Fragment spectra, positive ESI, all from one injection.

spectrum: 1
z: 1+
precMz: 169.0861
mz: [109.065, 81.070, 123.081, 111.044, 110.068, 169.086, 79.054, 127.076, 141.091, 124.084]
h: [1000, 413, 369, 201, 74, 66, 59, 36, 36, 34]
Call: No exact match. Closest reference: 4-hydroxy-3-methylbenzoic acid, Cc1cc(C(=O)O)ccc1O ([M+H]+ 153.0546), shifted by +16.0313 (+CH4). Ion C9H13O3+, neutral C9H12O3. The formula is firmer than the structure. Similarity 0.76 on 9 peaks. Retention time: 1.5 min.
Annotated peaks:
  79.054 C6H7+
  81.070 C6H9+
  109.065 C7H9O+
  111.044 C6H7O2+
  127.076 C7H11O2+
  141.091 C8H13O2+
  169.086 C9H13O3+ precursor

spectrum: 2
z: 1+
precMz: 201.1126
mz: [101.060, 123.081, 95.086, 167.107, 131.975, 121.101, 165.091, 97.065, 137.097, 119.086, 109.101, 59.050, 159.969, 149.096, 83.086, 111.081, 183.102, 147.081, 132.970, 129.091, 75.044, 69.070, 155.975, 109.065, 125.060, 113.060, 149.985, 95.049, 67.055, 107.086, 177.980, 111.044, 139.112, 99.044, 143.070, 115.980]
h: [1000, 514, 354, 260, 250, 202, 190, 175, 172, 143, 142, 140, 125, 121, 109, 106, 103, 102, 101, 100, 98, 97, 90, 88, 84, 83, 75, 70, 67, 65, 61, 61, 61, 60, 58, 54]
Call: The ion is C10H17O4+. Retention time: 1.6 min.
Annotated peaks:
  59.050 C3H7O+
  67.055 C5H7+
  69.070 C5H9+
  75.044 C3H7O2+
  83.086 C6H11+
  95.049 C6H7O+
  95.086 C7H11+
  97.065 C6H9O+
  99.044 C5H7O2+
  101.060 C5H9O2+
  107.086 C8H11+
  109.065 C7H9O+
  109.101 C8H13+
  111.044 C6H7O2+
  111.081 C7H11O+
  113.060 C6H9O2+
  119.086 C9H11+
  125.060 C7H9O2+
  129.091 C7H13O2+
  139.112 C9H15O+
  143.070 C7H11O3+
  147.081 C10H11O+
  165.091 C10H13O2+
  183.102 C10H15O3+

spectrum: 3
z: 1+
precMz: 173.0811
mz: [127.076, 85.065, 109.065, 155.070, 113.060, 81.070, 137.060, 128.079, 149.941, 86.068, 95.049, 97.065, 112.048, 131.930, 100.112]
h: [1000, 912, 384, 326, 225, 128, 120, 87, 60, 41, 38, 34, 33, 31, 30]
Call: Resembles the [M+H]+ spectrum of adipic acid (O=C(O)CCCCC(=O)O, m/z 147.0652); the precursor differs by +C2H2. That gives C8H12O4 ([M+H]+). The formula is firmer than the structure. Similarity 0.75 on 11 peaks. Retention time: 1.6 min.
Annotated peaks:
  81.070 C6H9+
  85.065 C5H9O+
  109.065 C7H9O+
  127.076 C7H11O2+
  137.060 C8H9O2+
  155.070 C8H11O3+

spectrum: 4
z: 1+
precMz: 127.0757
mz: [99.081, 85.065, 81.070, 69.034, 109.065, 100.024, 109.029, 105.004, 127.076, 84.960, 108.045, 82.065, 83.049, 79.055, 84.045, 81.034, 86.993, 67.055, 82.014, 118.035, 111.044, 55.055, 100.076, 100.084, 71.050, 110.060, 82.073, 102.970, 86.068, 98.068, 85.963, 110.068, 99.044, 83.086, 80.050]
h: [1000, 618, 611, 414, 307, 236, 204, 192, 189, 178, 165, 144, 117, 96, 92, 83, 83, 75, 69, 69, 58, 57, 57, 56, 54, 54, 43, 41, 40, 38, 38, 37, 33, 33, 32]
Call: The ion is C7H11O2+. Possibly formed in the source. Retention time: 1.7 min.
Annotated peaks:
  55.055 C4H7+
  67.055 C5H7+
  69.034 C4H5O+
  71.050 C4H7O+
  79.055 C6H7+
  81.034 C5H5O+
  81.070 C6H9+
  83.049 C5H7O+
  85.065 C5H9O+
  99.081 C6H11O+
  109.065 C7H9O+
  111.044 C6H7O2+
  127.076 C7H11O2+ precursor

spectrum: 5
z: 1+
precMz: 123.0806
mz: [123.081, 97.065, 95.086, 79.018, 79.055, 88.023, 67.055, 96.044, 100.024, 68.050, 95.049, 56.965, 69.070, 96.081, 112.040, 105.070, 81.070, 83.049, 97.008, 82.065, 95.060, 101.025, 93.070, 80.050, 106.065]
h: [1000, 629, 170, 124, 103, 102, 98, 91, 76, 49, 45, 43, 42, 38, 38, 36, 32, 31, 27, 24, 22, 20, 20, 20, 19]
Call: The ion is C8H11O+. Retention time: 1.7 min.
Annotated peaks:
  67.055 C5H7+
  69.070 C5H9+
  79.018 C5H3O+
  79.055 C6H7+
  81.070 C6H9+
  83.049 C5H7O+
  95.049 C6H7O+
  95.086 C7H11+
  97.065 C6H9O+
  105.070 C8H9+

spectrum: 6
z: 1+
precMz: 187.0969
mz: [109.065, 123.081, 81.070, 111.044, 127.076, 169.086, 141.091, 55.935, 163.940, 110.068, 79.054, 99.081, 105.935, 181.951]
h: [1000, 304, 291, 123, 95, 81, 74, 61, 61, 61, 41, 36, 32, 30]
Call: Ion C9H15O4+, likely [M+H]+ of C9H14O4; structure open. Retention time: 1.7 min.
Annotated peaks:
  79.054 C6H7+
  81.070 C6H9+
  109.065 C7H9O+
  111.044 C6H7O2+
  127.076 C7H11O2+
  141.091 C8H13O2+
  169.086 C9H13O3+

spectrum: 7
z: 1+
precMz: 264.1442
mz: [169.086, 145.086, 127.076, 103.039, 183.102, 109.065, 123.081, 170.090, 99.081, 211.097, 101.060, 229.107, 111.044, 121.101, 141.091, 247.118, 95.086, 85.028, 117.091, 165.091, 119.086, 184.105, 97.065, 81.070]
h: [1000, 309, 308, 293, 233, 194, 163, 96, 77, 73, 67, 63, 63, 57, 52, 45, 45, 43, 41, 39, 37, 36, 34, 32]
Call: The ion is C11H22NO6+. Retention time: 1.7 min.
Annotated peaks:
  85.028 C4H5O2+
  95.086 C7H11+
  99.081 C6H11O+
  101.060 C5H9O2+
  103.039 C4H7O3+
  109.065 C7H9O+
  111.044 C6H7O2+
  117.091 C6H13O2+
  127.076 C7H11O2+
  141.091 C8H13O2+
  145.086 C7H13O3+
  169.086 C9H13O3+
  183.102 C10H15O3+
  211.097 C11H15O4+
  229.107 C11H17O5+
  247.118 C11H19O6+

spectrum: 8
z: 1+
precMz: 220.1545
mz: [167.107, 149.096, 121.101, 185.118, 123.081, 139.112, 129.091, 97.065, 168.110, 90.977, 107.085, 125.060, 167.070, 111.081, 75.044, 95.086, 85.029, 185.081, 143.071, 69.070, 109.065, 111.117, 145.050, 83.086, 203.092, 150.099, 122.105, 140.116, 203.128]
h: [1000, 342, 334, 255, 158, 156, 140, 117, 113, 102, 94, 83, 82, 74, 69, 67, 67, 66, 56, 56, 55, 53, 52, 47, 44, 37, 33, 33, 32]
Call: Ion C10H22NO4+, likely [M+NH4]+ of C10H18O4; structure open. Retention time: 1.7 min.
Annotated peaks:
  69.070 C5H9+
  75.044 C3H7O2+
  83.086 C6H11+
  85.029 C4H5O2+
  95.086 C7H11+
  97.065 C6H9O+
  107.085 C8H11+
  109.065 C7H9O+
  111.081 C7H11O+
  111.117 C8H15+
  125.060 C7H9O2+
  129.091 C7H13O2+
  139.112 C9H15O+
  143.071 C7H11O3+
  149.096 C10H13O+
  167.107 C10H15O2+
  185.118 C10H17O3+

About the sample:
Organism: Mus musculus
Instrument: Q Exactive
Material: feces
Treatment: mono-colonized with Bacteroides uniformis
Data set: Mono-Colonized GF Reporter Mice
Keywords: Germ-free, Mouse
